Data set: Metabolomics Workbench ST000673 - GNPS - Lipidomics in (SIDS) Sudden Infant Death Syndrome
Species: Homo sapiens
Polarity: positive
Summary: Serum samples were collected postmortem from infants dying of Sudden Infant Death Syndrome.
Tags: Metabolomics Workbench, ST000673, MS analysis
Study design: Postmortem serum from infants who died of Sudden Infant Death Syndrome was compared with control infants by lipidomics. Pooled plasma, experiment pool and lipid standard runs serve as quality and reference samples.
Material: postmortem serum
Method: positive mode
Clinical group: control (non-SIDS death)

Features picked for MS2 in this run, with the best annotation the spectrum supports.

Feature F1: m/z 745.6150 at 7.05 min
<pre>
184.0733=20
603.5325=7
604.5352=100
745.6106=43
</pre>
C42H86N2O6P+; most likely C42H85N2O6P as [M+H]+. No structure assigned.

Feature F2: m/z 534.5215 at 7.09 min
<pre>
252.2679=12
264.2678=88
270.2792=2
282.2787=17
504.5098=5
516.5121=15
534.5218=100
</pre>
The ion is C35H68NO2+.

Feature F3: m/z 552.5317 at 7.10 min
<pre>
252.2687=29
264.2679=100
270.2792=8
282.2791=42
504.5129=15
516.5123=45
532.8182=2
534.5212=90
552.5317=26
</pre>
ceramide; Cer 18:1;O2/17:0; C35H69NO3; [M+H]+.

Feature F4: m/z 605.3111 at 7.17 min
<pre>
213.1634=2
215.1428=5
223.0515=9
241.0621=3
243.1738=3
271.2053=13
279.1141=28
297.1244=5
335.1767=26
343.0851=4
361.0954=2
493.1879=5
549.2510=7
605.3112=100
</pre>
Tentative: Bis (2,4-di-tert-butylphenyl) pentaerythritol diphosphite (C33H50O6P2, [M+H]+), CC(C)(C)c1ccc(OP2OCC3(CO2)COP(Oc2ccc(C(C)(C)C)cc2C(C)(C)C)OC3)c(C(C)(C)C)c1, or a close isomer.

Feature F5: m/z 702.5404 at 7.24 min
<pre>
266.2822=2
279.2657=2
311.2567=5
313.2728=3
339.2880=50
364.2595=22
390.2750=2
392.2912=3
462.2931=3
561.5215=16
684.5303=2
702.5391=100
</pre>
C39H77NO7P+; most likely C39H76NO7P as [M+H]+. No structure assigned. Likely class: Glycerophospholipids.

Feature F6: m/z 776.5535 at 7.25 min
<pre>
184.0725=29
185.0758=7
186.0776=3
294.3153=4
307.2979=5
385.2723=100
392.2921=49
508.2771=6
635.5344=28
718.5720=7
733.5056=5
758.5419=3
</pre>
The ion is C45H79NO7P+. Likely class: Glycerophospholipids.

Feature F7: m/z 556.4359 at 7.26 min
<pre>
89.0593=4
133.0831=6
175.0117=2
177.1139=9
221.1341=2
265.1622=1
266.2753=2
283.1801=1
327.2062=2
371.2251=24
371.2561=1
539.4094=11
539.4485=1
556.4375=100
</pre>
The ion is C28H62NO9+.

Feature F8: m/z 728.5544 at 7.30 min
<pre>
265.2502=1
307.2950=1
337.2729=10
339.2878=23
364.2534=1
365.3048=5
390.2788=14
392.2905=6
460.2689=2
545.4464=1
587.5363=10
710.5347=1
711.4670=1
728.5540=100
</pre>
C41H79NO7P+; most likely C41H78NO7P as [M+H]+. No structure assigned.

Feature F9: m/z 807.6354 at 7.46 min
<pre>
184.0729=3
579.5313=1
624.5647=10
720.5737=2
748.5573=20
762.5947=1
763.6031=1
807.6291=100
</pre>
[M+Na]+ of SM 40:2;O2, C45H89N2O6P.

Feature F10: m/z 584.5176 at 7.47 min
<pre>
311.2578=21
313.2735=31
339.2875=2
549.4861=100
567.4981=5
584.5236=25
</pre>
C35H70NO5+; most likely C35H66O5 as [M+NH4]+. No structure assigned.

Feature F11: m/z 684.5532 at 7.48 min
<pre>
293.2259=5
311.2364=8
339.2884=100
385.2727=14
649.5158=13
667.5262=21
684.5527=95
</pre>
diacylglycerol; DG 18:1_22:6; C43H70O5; [M+NH4]+.

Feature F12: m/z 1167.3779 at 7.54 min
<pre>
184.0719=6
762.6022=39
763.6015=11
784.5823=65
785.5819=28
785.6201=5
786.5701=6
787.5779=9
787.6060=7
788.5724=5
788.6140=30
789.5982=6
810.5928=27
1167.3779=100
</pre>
No annotation.
